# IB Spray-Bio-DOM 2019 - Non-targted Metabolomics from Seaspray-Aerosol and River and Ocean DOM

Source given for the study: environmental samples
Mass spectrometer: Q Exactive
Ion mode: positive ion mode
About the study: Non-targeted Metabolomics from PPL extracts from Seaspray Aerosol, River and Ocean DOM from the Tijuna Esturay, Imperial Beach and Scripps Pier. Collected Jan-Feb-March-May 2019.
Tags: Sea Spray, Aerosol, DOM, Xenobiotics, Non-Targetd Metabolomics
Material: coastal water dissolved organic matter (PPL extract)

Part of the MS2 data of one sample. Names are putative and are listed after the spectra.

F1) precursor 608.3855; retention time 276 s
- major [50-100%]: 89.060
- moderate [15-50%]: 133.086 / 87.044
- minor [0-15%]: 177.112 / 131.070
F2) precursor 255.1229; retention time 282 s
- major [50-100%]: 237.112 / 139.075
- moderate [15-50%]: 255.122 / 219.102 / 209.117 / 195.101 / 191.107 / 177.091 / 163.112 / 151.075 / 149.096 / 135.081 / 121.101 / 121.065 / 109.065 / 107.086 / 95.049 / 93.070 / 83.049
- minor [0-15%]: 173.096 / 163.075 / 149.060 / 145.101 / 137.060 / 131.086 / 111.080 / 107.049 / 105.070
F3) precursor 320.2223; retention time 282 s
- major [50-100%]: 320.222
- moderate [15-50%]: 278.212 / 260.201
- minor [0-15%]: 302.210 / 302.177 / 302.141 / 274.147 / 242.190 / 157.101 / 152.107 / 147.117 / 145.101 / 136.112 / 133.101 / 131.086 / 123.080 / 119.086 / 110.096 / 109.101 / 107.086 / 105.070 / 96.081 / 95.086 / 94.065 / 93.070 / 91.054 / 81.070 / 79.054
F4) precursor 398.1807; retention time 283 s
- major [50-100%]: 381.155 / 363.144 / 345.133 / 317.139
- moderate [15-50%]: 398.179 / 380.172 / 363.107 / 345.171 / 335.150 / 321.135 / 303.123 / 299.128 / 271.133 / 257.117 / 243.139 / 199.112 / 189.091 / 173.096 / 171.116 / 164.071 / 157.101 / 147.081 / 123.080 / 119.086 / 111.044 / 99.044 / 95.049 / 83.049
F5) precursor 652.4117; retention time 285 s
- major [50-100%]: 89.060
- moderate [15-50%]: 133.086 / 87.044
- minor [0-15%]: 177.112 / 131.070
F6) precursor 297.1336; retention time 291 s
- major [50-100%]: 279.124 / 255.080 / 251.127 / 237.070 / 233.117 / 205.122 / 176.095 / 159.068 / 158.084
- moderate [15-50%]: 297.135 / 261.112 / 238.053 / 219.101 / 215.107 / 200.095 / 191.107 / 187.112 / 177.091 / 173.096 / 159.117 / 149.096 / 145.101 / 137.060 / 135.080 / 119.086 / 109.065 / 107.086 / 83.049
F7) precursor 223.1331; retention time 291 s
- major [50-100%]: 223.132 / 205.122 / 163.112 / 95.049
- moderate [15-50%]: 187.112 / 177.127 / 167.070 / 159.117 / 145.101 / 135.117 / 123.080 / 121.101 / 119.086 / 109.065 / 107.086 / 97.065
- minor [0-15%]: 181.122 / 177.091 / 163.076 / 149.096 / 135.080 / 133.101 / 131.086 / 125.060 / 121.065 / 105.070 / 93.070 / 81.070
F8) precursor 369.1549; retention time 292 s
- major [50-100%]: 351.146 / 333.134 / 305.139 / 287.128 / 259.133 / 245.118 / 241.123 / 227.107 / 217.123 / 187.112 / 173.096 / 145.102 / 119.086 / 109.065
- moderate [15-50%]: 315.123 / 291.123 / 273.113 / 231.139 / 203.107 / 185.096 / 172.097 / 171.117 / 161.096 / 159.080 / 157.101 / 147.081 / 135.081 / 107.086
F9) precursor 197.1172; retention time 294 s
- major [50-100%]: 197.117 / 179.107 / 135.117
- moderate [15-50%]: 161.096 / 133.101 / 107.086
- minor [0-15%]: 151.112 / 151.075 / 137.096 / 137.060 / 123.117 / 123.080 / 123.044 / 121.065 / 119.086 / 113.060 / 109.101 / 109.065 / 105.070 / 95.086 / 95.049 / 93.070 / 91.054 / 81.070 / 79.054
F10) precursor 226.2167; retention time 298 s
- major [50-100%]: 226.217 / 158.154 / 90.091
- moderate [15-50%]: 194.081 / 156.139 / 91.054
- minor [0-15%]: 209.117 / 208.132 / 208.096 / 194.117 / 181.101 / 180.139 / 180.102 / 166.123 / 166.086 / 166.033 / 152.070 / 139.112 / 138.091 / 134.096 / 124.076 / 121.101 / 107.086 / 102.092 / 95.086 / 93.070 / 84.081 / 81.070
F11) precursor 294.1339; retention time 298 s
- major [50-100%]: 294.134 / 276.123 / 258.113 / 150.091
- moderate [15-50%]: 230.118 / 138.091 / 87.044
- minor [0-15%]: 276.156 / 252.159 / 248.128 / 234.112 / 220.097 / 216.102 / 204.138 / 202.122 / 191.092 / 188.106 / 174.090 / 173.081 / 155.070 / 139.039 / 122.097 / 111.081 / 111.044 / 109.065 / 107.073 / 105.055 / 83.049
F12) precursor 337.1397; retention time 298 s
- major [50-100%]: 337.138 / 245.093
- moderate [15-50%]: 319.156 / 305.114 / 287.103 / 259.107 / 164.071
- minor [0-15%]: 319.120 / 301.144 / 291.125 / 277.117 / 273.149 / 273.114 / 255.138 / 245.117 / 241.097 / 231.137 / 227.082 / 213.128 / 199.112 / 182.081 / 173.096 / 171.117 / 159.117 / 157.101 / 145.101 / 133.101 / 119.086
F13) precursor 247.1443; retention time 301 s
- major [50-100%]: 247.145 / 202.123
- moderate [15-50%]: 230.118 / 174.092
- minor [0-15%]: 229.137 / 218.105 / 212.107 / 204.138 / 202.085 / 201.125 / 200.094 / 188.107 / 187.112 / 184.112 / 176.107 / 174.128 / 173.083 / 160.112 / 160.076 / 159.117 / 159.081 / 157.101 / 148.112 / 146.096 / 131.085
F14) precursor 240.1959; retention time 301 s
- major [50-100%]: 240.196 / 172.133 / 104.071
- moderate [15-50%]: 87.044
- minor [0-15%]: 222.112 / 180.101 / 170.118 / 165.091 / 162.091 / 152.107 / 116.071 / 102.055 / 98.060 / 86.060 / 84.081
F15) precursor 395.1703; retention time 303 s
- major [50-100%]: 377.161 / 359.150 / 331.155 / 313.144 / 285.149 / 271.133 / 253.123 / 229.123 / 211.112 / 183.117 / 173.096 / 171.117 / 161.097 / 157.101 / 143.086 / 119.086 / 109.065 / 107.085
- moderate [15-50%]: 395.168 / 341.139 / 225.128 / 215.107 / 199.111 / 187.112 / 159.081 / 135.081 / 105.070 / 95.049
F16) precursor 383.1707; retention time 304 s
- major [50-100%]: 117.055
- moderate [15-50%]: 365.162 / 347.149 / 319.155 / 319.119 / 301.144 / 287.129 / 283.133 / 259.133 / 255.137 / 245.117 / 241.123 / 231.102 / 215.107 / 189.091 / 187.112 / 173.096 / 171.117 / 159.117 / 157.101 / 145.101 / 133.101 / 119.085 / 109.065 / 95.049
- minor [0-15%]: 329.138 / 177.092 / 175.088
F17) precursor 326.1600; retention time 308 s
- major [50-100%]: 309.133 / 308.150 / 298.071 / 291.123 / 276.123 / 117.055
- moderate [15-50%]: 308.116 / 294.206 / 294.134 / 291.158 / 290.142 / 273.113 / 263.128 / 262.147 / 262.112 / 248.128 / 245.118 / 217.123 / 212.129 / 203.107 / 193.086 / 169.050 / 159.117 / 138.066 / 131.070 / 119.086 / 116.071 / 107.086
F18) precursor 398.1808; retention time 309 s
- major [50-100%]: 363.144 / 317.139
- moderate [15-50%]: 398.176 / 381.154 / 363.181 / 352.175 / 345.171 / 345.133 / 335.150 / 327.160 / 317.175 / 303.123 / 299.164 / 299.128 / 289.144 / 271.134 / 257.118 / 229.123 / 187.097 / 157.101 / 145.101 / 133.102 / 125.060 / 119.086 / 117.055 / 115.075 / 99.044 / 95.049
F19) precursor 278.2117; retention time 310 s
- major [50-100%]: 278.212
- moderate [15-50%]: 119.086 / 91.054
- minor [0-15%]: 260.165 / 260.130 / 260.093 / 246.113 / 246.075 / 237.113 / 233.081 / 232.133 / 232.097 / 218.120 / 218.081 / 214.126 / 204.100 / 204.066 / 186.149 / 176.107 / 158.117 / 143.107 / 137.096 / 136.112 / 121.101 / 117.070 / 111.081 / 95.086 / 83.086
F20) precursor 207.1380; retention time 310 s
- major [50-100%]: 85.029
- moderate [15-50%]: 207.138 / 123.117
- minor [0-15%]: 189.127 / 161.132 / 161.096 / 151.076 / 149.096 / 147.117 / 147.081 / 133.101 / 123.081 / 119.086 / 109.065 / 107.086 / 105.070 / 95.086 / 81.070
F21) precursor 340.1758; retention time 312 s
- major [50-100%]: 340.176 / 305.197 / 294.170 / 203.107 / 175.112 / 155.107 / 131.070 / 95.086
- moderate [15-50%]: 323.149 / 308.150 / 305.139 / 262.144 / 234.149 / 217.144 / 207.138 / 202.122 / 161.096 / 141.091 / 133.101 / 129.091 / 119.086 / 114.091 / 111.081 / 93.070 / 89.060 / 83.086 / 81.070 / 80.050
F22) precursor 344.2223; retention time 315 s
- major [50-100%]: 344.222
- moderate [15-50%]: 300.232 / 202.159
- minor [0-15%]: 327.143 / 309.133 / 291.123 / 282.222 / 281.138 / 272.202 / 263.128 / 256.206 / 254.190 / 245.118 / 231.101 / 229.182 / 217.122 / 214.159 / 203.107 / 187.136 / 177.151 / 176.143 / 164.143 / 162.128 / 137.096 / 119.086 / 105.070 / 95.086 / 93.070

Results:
F1 (608.3855): C26H54O14, seen as [M+NH4]+; assigned to HO-PEG13-OH, OCCOCCOCCOCCOCCOCCOCCOCCOCCOCCOCCOCCOCCO. Likely class: Organooxygen compounds.
Fragment ions: 87.044: C4H7O2+; 89.060: C4H9O2+ (piece *CCOCCO); 133.086: C6H13O3+ (piece *CCOCCOCCO); 177.112: C8H17O4+ (piece *CCOCCOCCOCCO)
Possible structures for C26H54O14 [M+NH4]+ (probability): HO-PEG13-OH, OCCOCCOCCOCCOCCOCCOCCOCCOCCOCCOCCOCCOCCO 0.97; not listed 0.03
F2 (255.1229): Ion C13H19O5+, likely [M+H]+ of C13H18O5; structure open.
Fragment ions: 83.049: C5H7O+ (C8H12O4 lost); 93.070: C7H9+ (C6H10O5 lost); 95.049: C6H7O+ (C7H12O4 lost); 105.070: C8H9+ (C5H10O5 lost); 107.049: C7H7O+ (C6H12O4 lost); 107.086: C8H11+ (C5H8O5 lost); 109.065: C7H9O+ (C6H10O4 lost); 111.080: C7H11O+ (C6H8O4 lost); 121.065: C8H9O+ (C5H10O4 lost); 121.101: C9H13+ (C4H6O5 lost); 131.086: C10H11+ (C3H8O5 lost); 135.081: C9H11O+ (C4H8O4 lost); 137.060: C8H9O2+ (C5H10O3 lost); 139.075: C8H11O2+ (C5H8O3 lost); 145.101: C11H13+ (C2H6O5 lost); 149.060: C9H9O2+ (C4H10O3 lost); 149.096: C10H13O+ (C3H6O4 lost); 151.075: C9H11O2+ (C4H8O3 lost); 163.075: C10H11O2+ (C3H8O3 lost); 163.112: C11H15O+ (C2H4O4 lost); 173.096: C12H13O+ (CH6O4 lost); 177.091: C11H13O2+ (C2H6O3 lost); 191.107: C12H15O2+ (CH2O2 + H2O lost); 195.101: C11H15O3+ (C2H4O2 lost); 209.117: C12H17O3+ (CH2O2 lost); 219.102: C13H15O3+ (2 H2O lost); 237.112: C13H17O4+ (H2O lost); 255.122: C13H19O5+ precursor
F3 (320.2223): The ion is C19H30NO3+.
Fragment ions: 79.054: C6H7+; 81.070: C6H9+; 91.054: C7H7+; 93.070: C7H9+; 94.065: C6H8N+; 95.086: C7H11+; 96.081: C6H10N+; 105.070: C8H9+; 107.086: C8H11+; 109.101: C8H13+; 110.096: C7H12N+; 119.086: C9H11+; 123.080: C8H11O+ (C11H19NO2 lost); 131.086: C10H11+ (C9H19NO3 lost); 133.101: C10H13+ (C9H17NO3 lost); 136.112: C9H14N+ (C10H16O3 lost); 145.101: C11H13+ (C8H17NO3 lost); 147.117: C11H15+ (C8H15NO3 lost); 152.107: C9H14NO+ (C10H16O2 lost); 157.101: C12H13+ (C7H17NO3 lost); 242.190: C17H24N+ (C2H6O3 lost); 260.201: C17H26NO+ (C2H4O2 lost); 278.212: C17H28NO2+ (C2H2O lost); 320.222: C19H30NO3+ precursor
F4 (398.1807): The ion is C19H28NO8+.
Fragment ions: 83.049: C5H7O+; 95.049: C6H7O+; 99.044: C5H7O2+; 111.044: C6H7O2+; 119.086: C9H11+; 123.080: C8H11O+; 147.081: C10H11O+; 157.101: C12H13+; 164.071: C9H10NO2+; 171.116: C13H15+; 173.096: C12H13O+; 189.091: C12H13O2+; 199.112: C14H15O+ (C5H13NO7 lost); 243.139: C16H19O2+ (C3H9NO6 lost); 257.117: C16H17O3+ (C3H11NO5 lost); 271.133: C17H19O3+ (C2H9NO5 lost); 299.128: C18H19O4+ (CH9NO4 lost); 303.123: C17H19O5+ (C2H9NO3 lost); 317.139: C18H21O5+ (CH7NO3 lost); 335.150: C18H23O6+ (CH5NO2 lost); 345.133: C19H21O6+ (2 H2O + NH3 lost); 363.144: C19H23O7+ (H2O + NH3 lost); 381.155: C19H25O8+ (NH3 lost); 398.179: C19H28NO8+ precursor
F5 (652.4117): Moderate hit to HO-PEG14-OH, OCCOCCOCCOCCOCCOCCOCCOCCOCCOCCOCCOCCOCCOCCO; C28H58O15 as [M+NH4]+. The formula is firmer than the structure.
Fragment ions: 87.044: C4H7O2+; 89.060: C4H9O2+; 131.070: C6H11O3+; 133.086: C6H13O3+; 177.112: C8H17O4+
F6 (297.1336): Ion C15H21O6+, likely [M+H]+ of C15H20O6; structure open.
Fragment ions: 83.049: C5H7O+; 107.086: C8H11+ (C7H10O6 lost); 109.065: C7H9O+ (C8H12O5 lost); 119.086: C9H11+ (C6H10O6 lost); 135.080: C9H11O+ (C6H10O5 lost); 137.060: C8H9O2+ (C7H12O4 lost); 145.101: C11H13+ (C4H8O6 lost); 149.096: C10H13O+ (C5H8O5 lost); 159.117: C12H15+ (C3H6O6 lost); 173.096: C12H13O+ (C3H8O5 lost); 177.091: C11H13O2+ (C4H8O4 lost); 187.112: C13H15O+ (C2H6O5 lost); 191.107: C12H15O2+ (C3H6O4 lost); 205.122: C13H17O2+ (C2H4O4 lost); 215.107: C14H15O2+ (CH6O4 lost); 233.117: C14H17O3+ (CH2O2 + H2O lost); 251.127: C14H19O4+ (CH2O2 lost); 261.112: C15H17O4+ (2 H2O lost); 279.124: C15H19O5+ (H2O lost); 297.135: C15H21O6+ precursor
F7 (223.1331): Level 3: related to the [M+H-H2O]+ ion of 2-(6-hydroxy-6-methyloctyl)-2H-furan-5-one, CCC(C)(O)CCCCCC1C=CC(=O)O1, with +O -H2 (+13.9793 Da). Ion formula C13H19O3+. The formula is firmer than the structure.
Fragment ions: 81.070: C6H9+ (C7H10O3 lost); 93.070: C7H9+ (C6H10O3 lost); 95.049: C6H7O+ (C7H12O2 lost); 97.065: C6H9O+ (C7H10O2 lost); 105.070: C8H9+ (C5H10O3 lost); 107.086: C8H11+ (C5H8O3 lost); 109.065: C7H9O+ (C6H10O2 lost); 119.086: C9H11+ (C4H8O3 lost); 121.065: C8H9O+ (C5H10O2 lost); 121.101: C9H13+ (C4H6O3 lost); 123.080: C8H11O+ (C5H8O2 lost); 125.060: C7H9O2+ (C6H10O lost); 131.086: C10H11+ (C3H8O3 lost); 133.101: C10H13+ (C3H6O3 lost); 135.080: C9H11O+ (C4H8O2 lost); 135.117: C10H15+ (C3H4O3 lost); 145.101: C11H13+ (C2H6O3 lost); 149.096: C10H13O+ (C3H6O2 lost); 163.076: C10H11O2+ (C3H8O lost); 163.112: C11H15O+ (C2H4O2 lost); 167.070: C9H11O3+ (C4H8 lost); 177.127: C12H17O+ (CH2O2 lost); 187.112: C13H15O+ (2 H2O lost); 205.122: C13H17O2+ (H2O lost); 223.132: C13H19O3+ precursor
F8 (369.1549): Ion C18H25O8+, likely [M+H]+ of C18H24O8; structure open.
Fragment ions: 107.086: C8H11+; 109.065: C7H9O+; 119.086: C9H11+; 135.081: C9H11O+; 145.102: C11H13+; 147.081: C10H11O+; 157.101: C12H13+; 159.080: C11H11O+; 161.096: C11H13O+; 171.117: C13H15+ (C5H10O8 lost); 173.096: C12H13O+ (C6H12O7 lost); 185.096: C13H13O+ (C5H12O7 lost); 187.112: C13H15O+ (C5H10O7 lost); 203.107: C13H15O2+ (C5H10O6 lost); 217.123: C14H17O2+ (C4H8O6 lost); 227.107: C15H15O2+ (C3H10O6 lost); 231.139: C15H19O2+ (C3H6O6 lost); 241.123: C16H17O2+ (C2H8O6 lost); 245.118: C15H17O3+ (C3H8O5 lost); 259.133: C16H19O3+ (C2H6O5 lost); 273.113: C16H17O4+ (C2H8O4 lost); 287.128: C17H19O4+ (CH6O4 lost); 291.123: C16H19O5+ (C2H6O3 lost); 305.139: C17H21O5+ (CH2O2 + H2O lost); 315.123: C18H19O5+ (3 H2O lost); 333.134: C18H21O6+ (2 H2O lost)
F9 (197.1172): Neutral formula C11H16O3 ([M+H]+); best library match Loliolide, SMILES CC1(C)CC(O)CC2(C)OC(=O)C=C12. Class: Organoheterocyclic compounds > Benzofurans.
Fragment ions: 79.054: C6H7+ (C5H10O3 lost); 81.070: C6H9+ (C5H8O3 lost); 91.054: C7H7+ (C4H10O3 lost); 93.070: C7H9+ (C4H8O3 lost); 95.049: C6H7O+ (C5H10O2 lost); 95.086: C7H11+ (C4H6O3 lost); 105.070: C8H9+ (C3H8O3 lost); 107.086: C8H11+ (C3H6O3 lost); 109.065: C7H9O+ (C4H8O2 lost); 109.101: C8H13+ (C3H4O3 lost); 113.060: C6H9O2+ (C5H8O lost); 119.086: C9H11+ (C2H6O3 lost); 121.065: C8H9O+ (C3H8O2 lost); 123.044: C7H7O2+ (C4H10O lost); 123.080: C8H11O+ (C3H6O2 lost); 123.117: C9H15+ (C2H2O3 lost); 133.101: C10H13+ (CH2O2 + H2O lost); 135.117: C10H15+ (CH2O3 lost); 137.060: C8H9O2+ (C3H8O lost); 137.096: C9H13O+ (C2H4O2 lost); 151.075: C9H11O2+ (C2H6O lost); 151.112: C10H15O+ (CH2O2 lost); 161.096: C11H13O+ (2 H2O lost); 179.107: C11H15O2+ (H2O lost); 197.117: C11H17O3+ precursor
F10 (226.2167): The ion is C14H28NO+.
Fragment ions: 81.070: C6H9+ (C8H19NO lost); 84.081: C5H10N+ (C9H18O lost); 90.091: C4H12NO+ (C10H16 lost); 91.054: C7H7+ (C7H21NO lost); 93.070: C7H9+ (C7H19NO lost); 95.086: C7H11+ (C7H17NO lost); 102.092: C5H12NO+ (C9H16 lost); 107.086: C8H11+ (C6H17NO lost); 121.101: C9H13+ (C5H15NO lost); 139.112: C9H15O+ (C5H13N lost); 156.139: C9H18NO+ (C5H10 lost); 158.154: C9H20NO+ (C5H8 lost); 226.217: C14H28NO+ precursor
F11 (294.1339): Ion C15H20NO5+, likely [M+H]+ of C15H19NO5; structure open.
Fragment ions: 87.044: C4H7O2+; 105.055: C4H9O3+ (C11H11NO2 lost); 138.091: C8H12NO+ (C7H8O4 lost); 139.039: C7H7O3+ (C8H13NO2 lost); 150.091: C9H12NO+ (C6H8O4 lost); 155.070: C8H11O3+ (C7H9NO2 lost); 173.081: C8H13O4+ (C7H7NO lost); 188.106: C12H14NO+ (C3H6O4 lost); 191.092: C8H15O5+ (C7H5N lost); 202.122: C13H16NO+ (C2H4O4 lost); 220.097: C12H14NO3+ (C3H6O2 lost); 230.118: C14H16NO2+ (CH2O2 + H2O lost); 248.128: C14H18NO3+ (CH2O2 lost); 258.113: C15H16NO3+ (2 H2O lost); 276.123: C15H18NO4+ (H2O lost); 294.134: C15H20NO5+ precursor
F12 (337.1397): The ion is C16H21N2O6+.
Fragment ions: 119.086: C9H11+; 133.101: C10H13+; 145.101: C11H13+ (C5H8N2O6 lost); 157.101: C12H13+ (C4H8N2O6 lost); 159.117: C12H15+ (C4H6N2O6 lost); 164.071: C9H10NO2+ (C7H11NO4 lost); 171.117: C13H15+ (C3H6N2O6 lost); 173.096: C12H13O+ (C4H8N2O5 lost); 182.081: C9H12NO3+ (C7H9NO3 lost); 199.112: C14H15O+ (C2H6N2O5 lost); 213.128: C15H17O+ (CH4N2O5 lost); 227.082: C13H11N2O2+ (C3H10O4 lost); 231.137: C15H19O2+ (CH2N2O4 lost); 241.097: C14H13N2O2+ (C2H8O4 lost); 245.093: C13H13N2O3+ (C3H8O3 lost); 245.117: C15H17O3+ (CH4N2O3 lost); 259.107: C14H15N2O3+ (C2H6O3 lost); 287.103: C15H15N2O4+ (CH6O2 lost); 305.114: C15H17N2O5+ (CH4O lost); 337.138: C16H21N2O6+ precursor
F13 (247.1443): The ion is C14H19N2O2+.
Fragment ions: 159.117: C12H15+ (C2H4N2O2 lost); 174.092: C11H12NO+ (C3H7NO lost); 174.128: C12H16N+ (C2H3NO2 lost); 202.123: C13H16NO+ (CH3NO lost); 212.107: C14H14NO+ (H2O + NH3 lost); 230.118: C14H16NO2+ (NH3 lost); 247.145: C14H19N2O2+ precursor
F14 (240.1959): Ion C14H26NO2+, likely [M+H]+ of C14H25NO2; structure open.
Fragment ions: 86.060: C4H8NO+ (C10H18O lost); 87.044: C4H7O2+ (C10H19N lost); 98.060: C5H8NO+ (C9H18O lost); 104.071: C4H10NO2+ (C10H16 lost); 116.071: C5H10NO2+ (C9H16 lost); 170.118: C9H16NO2+ (C5H10 lost); 172.133: C9H18NO2+ (C5H8 lost); 240.196: C14H26NO2+ precursor
Possible structures for C14H25NO2 [M+H]+ (probability): CC(C)=CCN(CC=C(C)C)CCCC(=O)O (in silico) 0.11; not listed 0.89
F15 (395.1703): Ion C20H27O8+, likely [M+H]+ of C20H26O8; structure open.
Fragment ions: 95.049: C6H7O+; 105.070: C8H9+; 107.085: C8H11+; 109.065: C7H9O+; 119.086: C9H11+; 135.081: C9H11O+; 143.086: C11H11+; 157.101: C12H13+; 159.081: C11H11O+; 161.097: C11H13O+; 171.117: C13H15+; 173.096: C12H13O+; 183.117: C14H15+; 187.112: C13H15O+; 199.111: C14H15O+ (C6H12O7 lost); 211.112: C15H15O+ (C5H12O7 lost); 215.107: C14H15O2+ (C6H12O6 lost); 225.128: C16H17O+ (C4H10O7 lost); 229.123: C15H17O2+ (C5H10O6 lost); 253.123: C17H17O2+ (C3H10O6 lost); 271.133: C17H19O3+ (C3H8O5 lost); 285.149: C18H21O3+ (C2H6O5 lost); 313.144: C19H21O4+ (CH6O4 lost); 331.155: C19H23O5+ (CH2O2 + H2O lost); 341.139: C20H21O5+ (3 H2O lost); 359.150: C20H23O6+ (2 H2O lost); 377.161: C20H25O7+ (H2O lost); 395.168: C20H27O8+ precursor
F16 (383.1707): Ion C19H27O8+, likely [M+H]+ of C19H26O8; structure open.
Fragment ions: 95.049: C6H7O+; 109.065: C7H9O+; 117.055: C5H9O3+; 119.085: C9H11+; 133.101: C10H13+; 145.101: C11H13+; 157.101: C12H13+; 159.117: C12H15+; 171.117: C13H15+; 173.096: C12H13O+; 177.092: C11H13O2+; 187.112: C13H15O+ (C6H12O7 lost); 189.091: C12H13O2+ (C7H14O6 lost); 215.107: C14H15O2+ (C5H12O6 lost); 231.102: C14H15O3+ (C5H12O5 lost); 241.123: C16H17O2+ (C3H10O6 lost); 245.117: C15H17O3+ (C4H10O5 lost); 259.133: C16H19O3+ (C3H8O5 lost); 283.133: C18H19O3+ (CH8O5 lost); 287.129: C17H19O4+ (C2H8O4 lost); 301.144: C18H21O4+ (CH6O4 lost); 319.119: C17H19O6+ (C2H8O2 lost); 319.155: C18H23O5+ (CH2O2 + H2O lost); 329.138: C19H21O5+ (3 H2O lost); 347.149: C19H23O6+ (2 H2O lost)
F17 (326.1600): No confident match or formula.
F18 (398.1808): The ion is C19H28NO8+.
Fragment ions: 95.049: C6H7O+; 99.044: C5H7O2+; 115.075: C6H11O2+; 117.055: C5H9O3+; 119.086: C9H11+; 125.060: C7H9O2+; 133.102: C10H13+; 145.101: C11H13+; 157.101: C12H13+; 187.097: C9H15O4+; 229.123: C15H17O2+ (C4H11NO6 lost); 257.118: C16H17O3+ (C3H11NO5 lost); 271.134: C17H19O3+ (C2H9NO5 lost); 289.144: C17H21O4+ (C2H7NO4 lost); 299.128: C18H19O4+ (CH9NO4 lost); 303.123: C17H19O5+ (C2H9NO3 lost); 317.139: C18H21O5+ (CH7NO3 lost); 335.150: C18H23O6+ (CH5NO2 lost); 345.133: C19H21O6+ (2 H2O + NH3 lost); 352.175: C18H26NO6+ (CH2O2 lost); 363.144: C19H23O7+ (H2O + NH3 lost); 381.154: C19H25O8+ (NH3 lost)
F19 (278.2117): The ion is C17H28NO2+.
Fragment ions: 83.086: C6H11+ (C11H17NO2 lost); 91.054: C7H7+ (C10H21NO2 lost); 95.086: C7H11+ (C10H17NO2 lost); 111.081: C7H11O+ (C10H17NO lost); 117.070: C9H9+ (C8H19NO2 lost); 119.086: C9H11+ (C8H17NO2 lost); 121.101: C9H13+ (C8H15NO2 lost); 136.112: C9H14N+ (C8H14O2 lost); 137.096: C9H13O+ (C8H15NO lost); 143.107: C8H15O2+ (C9H13N lost); 158.117: C8H16NO2+ (C9H12 lost); 176.107: C11H14NO+ (C6H14O lost); 186.149: C10H20NO2+ (C7H8 lost); 278.212: C17H28NO2+ precursor
Possible structures (probability): C[N+](C)(CCCCCCCC(=O)O)Cc1ccccc1 as [M]+ (in silico) 0.11; 10-(benzylamino)decanoic acid, O=C(O)CCCCCCCCCNCc1ccccc1 as [M+H]+ 0.05; not listed 0.84
F20 (207.1380): The ion is C13H19O2+.
Fragment ions: 81.070: C6H9+ (C7H10O2 lost); 85.029: C4H5O2+ (C9H14 lost); 119.086: C9H11+ (C4H8O2 lost); 123.117: C9H15+ (C4H4O2 lost); 151.076: C9H11O2+ (C4H8 lost); 161.096: C11H13O+ (C2H6O lost); 189.127: C13H17O+ (H2O lost); 207.138: C13H19O2+ precursor
F21 (340.1758): The ion is C17H26NO6+.
Fragment ions: 80.050: C5H6N+; 81.070: C6H9+; 83.086: C6H11+; 89.060: C4H9O2+; 93.070: C7H9+; 95.086: C7H11+; 111.081: C7H11O+; 114.091: C6H12NO+; 119.086: C9H11+; 129.091: C7H13O2+; 131.070: C6H11O3+; 133.101: C10H13+; 141.091: C8H13O2+ (C9H13NO4 lost); 155.107: C9H15O2+ (C8H11NO4 lost); 161.096: C11H13O+ (C6H13NO5 lost); 175.112: C12H15O+ (C5H11NO5 lost); 202.122: C13H16NO+ (C4H10O5 lost); 203.107: C13H15O2+ (C4H11NO4 lost); 207.138: C13H19O2+ (C4H7NO4 lost); 217.144: C11H21O4+ (C6H5NO2 lost); 234.149: C14H20NO2+ (C3H6O4 lost); 262.144: C15H20NO3+ (C2H6O3 lost); 294.170: C16H24NO4+ (CH2O2 lost); 305.139: C17H21O5+ (H2O + NH3 lost); 308.150: C16H22NO5+ (CH4O lost); 323.149: C17H23O6+ (NH3 lost); 340.176: C17H26NO6+ precursor
F22 (344.2223): The ion is C21H30NO3+.
Fragment ions: 137.096: C9H13O+; 162.128: C11H16N+ (C10H14O3 lost); 164.143: C11H18N+ (C10H12O3 lost); 176.143: C12H18N+ (C9H12O3 lost); 177.151: C12H19N+•; 202.159: C14H20N+ (C7H10O3 lost); 256.206: C18H26N+ (C3H4O3 lost); 282.222: C20H28N+ (CH2O3 lost); 300.232: C20H30NO+ (CO2 lost); 344.222: C21H30NO3+ precursor
